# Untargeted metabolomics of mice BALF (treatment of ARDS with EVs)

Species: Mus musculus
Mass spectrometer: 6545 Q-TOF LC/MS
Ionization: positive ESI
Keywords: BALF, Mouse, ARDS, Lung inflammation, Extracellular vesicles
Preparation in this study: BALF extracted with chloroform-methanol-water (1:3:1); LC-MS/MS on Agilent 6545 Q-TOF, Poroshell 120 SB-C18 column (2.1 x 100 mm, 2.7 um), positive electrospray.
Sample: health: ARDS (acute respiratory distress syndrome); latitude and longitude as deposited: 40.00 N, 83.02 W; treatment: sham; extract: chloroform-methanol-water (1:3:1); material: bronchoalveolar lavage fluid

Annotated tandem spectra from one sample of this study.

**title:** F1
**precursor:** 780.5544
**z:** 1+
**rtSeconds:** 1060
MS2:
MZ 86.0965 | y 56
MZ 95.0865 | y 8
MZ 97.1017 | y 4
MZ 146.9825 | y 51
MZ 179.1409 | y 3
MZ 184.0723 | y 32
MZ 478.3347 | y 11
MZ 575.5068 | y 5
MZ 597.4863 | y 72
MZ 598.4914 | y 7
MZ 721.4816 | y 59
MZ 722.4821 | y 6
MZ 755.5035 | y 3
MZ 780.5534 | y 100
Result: C42H80NNaO8P+; most likely C42H80NO8P as [M+Na]+. No structure assigned. Class: Glycerophospholipids.
Annotated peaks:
- 780.5534 C42H80NNaO8P+ precursor
- 721.4816 C39H71NaO8P+ (loss of C3H9N)
- 179.1409 C10H20NaO+
- 146.9825 C2H5NaO4P+
- 97.1017 C7H13+
- 95.0865 C7H11+
- 86.0965 C5H12N+

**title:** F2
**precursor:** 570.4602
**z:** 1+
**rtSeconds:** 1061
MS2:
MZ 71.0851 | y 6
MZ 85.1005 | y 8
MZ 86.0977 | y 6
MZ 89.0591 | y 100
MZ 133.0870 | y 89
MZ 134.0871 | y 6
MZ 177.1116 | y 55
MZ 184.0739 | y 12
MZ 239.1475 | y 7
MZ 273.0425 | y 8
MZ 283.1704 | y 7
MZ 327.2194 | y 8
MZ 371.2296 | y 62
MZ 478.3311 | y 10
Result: C29H64NO9+; most likely C29H60O9 as [M+NH4]+. No structure assigned.
Annotated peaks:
- 371.2296 C16H35O9+ (loss of C13H29N)
- 184.0739 C9H12O4+•
- 177.1116 C8H17O4+
- 133.0870 C6H13O3+
- 89.0591 C4H9O2+
- 85.1005 C6H13+
- 71.0851 C5H11+
Structure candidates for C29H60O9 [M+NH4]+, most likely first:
- CCCCCCCCCCCC(C)OCCOCCOCCOCCOCCOCCOCCOCCO, p=0.26
- CCCCCCCCCCCCCOCCOCCOCCOCCOCCOCCOCCOCCO, p=0.14
- CCCCCCCCCCC(CC)OCCOCCOCCOCCOCCOCCOCCOCCO (in silico), p=0.04
- CCCCCCC(CCCCCC)OCCOCCOCCOCCOCCOCCOCCOCCO (in silico), p=0.03
- not listed, p=0.53

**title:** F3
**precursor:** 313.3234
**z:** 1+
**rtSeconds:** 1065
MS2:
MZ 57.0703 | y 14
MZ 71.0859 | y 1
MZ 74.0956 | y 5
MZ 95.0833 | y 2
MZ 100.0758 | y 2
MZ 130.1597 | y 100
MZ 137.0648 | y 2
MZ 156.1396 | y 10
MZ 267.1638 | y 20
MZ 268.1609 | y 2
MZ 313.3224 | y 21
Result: C19H41N2O+; most likely C19H40N2O as [M+H]+. No structure assigned. Class: Organic carbonic acids and derivatives.
Annotated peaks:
- 313.3224 C19H41N2O+ precursor
- 156.1396 C9H18NO+ (loss of C10H23N)
- 130.1597 C8H20N+ (loss of C11H21NO)
- 74.0956 C4H12N+
- 57.0703 C4H9+
Structure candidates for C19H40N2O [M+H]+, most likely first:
- 1,1-dibutyl-3-decylurea, CCCCCCCCCCNC(=O)N(CCCC)CCCC, p=0.28
- not listed, p=0.72

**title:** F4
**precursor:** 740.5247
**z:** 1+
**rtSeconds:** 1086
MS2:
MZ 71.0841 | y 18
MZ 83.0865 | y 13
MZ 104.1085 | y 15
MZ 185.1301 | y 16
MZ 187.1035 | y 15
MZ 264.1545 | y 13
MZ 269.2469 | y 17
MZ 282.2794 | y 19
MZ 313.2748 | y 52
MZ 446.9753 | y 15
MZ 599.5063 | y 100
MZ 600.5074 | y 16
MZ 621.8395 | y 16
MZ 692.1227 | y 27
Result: PE 36:4, C41H74NO8P, [M+H]+; phosphatidylethanolamine by its class-specific fragments. Sum composition; the individual chains are not resolved.
Annotated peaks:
- 599.5063 C39H67O4+ (loss of C2H8NO4P)
- 313.2748 C19H37O3+
- 282.2794 C18H36NO+
- 269.2469 C17H33O2+
- 83.0865 C6H11+
